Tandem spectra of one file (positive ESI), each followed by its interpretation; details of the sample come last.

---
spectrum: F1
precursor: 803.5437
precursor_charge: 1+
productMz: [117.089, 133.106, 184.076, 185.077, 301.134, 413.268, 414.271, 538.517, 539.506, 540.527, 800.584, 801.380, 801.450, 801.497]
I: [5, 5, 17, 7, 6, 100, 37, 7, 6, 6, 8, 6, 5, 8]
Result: Composition C48H76NaO8+; not identified further. (p = 0.99). Elutes at 11.7 min.
Annotated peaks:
- 413.268 C26H37O4+

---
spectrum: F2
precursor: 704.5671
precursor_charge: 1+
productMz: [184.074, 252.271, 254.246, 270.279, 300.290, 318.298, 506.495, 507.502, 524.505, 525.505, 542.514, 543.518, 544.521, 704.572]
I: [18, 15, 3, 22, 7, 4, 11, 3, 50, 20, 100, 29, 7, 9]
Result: Ion C39H78NO9+, likely [M+H]+ of C39H77NO9; structure open. Class: Sphingolipids. (p = 0.92). Elutes at 11.7 min.
Annotated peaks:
- 270.279 C17H36NO+
- 300.290 C18H38NO2+
- 524.505 C33H66NO3+ (C6H12O6 lost)
- 542.514 C33H68NO4+ (C6H10O5 lost)

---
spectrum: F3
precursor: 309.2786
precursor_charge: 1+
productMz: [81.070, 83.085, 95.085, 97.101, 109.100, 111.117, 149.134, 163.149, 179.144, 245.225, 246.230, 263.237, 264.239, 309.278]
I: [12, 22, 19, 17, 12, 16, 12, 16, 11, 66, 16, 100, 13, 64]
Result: Ion C20H37O2+, likely [M+H]+ of C20H36O2; structure open. Class: Fatty Acyls. (p = 0.96). Elutes at 11.7 min.
Annotated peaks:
- 81.070 C6H9+
- 83.085 C6H11+
- 95.085 C7H11+
- 97.101 C7H13+
- 109.100 C8H13+
- 111.117 C8H15+ (C12H22O2 lost)
- 245.225 C18H29+ (C2H8O2 lost)
- 263.237 C18H31O+ (C2H6O lost)
- 309.278 precursor

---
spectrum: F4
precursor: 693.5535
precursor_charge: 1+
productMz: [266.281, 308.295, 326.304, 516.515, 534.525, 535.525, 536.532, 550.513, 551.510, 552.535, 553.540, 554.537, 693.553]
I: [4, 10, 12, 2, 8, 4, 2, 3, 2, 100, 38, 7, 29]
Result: Lipid PE-Cer 35:0;O3 (C37H77N2O7P, [M+H]+); chains and positions are not fixed. (p = 0.91). Elutes at 11.9 min.
Annotated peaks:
- 308.295 C20H38NO+
- 326.304 C20H40NO2+
- 534.525 C35H68NO2+ (C2H10NO5P lost)
- 552.535 C35H70NO3+ (C2H8NO4P lost)
- 693.553 precursor

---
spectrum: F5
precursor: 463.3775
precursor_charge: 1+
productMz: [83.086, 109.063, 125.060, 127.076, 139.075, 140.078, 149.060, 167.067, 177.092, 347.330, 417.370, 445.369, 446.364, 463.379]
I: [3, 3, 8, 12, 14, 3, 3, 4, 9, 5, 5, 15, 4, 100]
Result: Composition C29H51O4+; not identified further. (p = 0.98). Elutes at 11.9 min.
Annotated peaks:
- 83.086 C6H11+
- 125.060 C7H9O2+
- 127.076 C7H11O2+
- 139.075 C8H11O2+
- 149.060 C9H9O2+
- 177.092 C11H13O2+
- 347.330 C24H43O+ (C5H8O3 lost)
- 445.369 C29H49O3+ (H2O lost)
- 463.379 precursor
Candidates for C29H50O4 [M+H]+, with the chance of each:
- Alpha-Tocospiro A, CC(=O)C1(O)C(C)=C(C)C(=O)C12CCC(C)(CCCC(C)CCCC(C)CCCC(C)C)O2 0.20
- CC1=C(CCC(C)(O)CCCC(C)CCCC(C)CCCC(C)C)C(=O)C2(C)OC2(C)C1=O 0.06
- CC(=O)C12OC(C)(CCCC(C)CCCC(C)CCCC(C)C)CCC1(O)C(=O)C(C)=C2C 0.03
- something else 0.71

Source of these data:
Species: Mus musculus
Mass spectrometer: Bruker impact HD (Q-TOF)
Preparation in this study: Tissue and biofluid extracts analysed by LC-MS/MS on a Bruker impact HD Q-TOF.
Sample metadata: time: embryonic day 17.5
Study: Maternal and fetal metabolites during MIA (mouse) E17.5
Tags: Microbiome, pregnancy, fetomaternal
MassIVE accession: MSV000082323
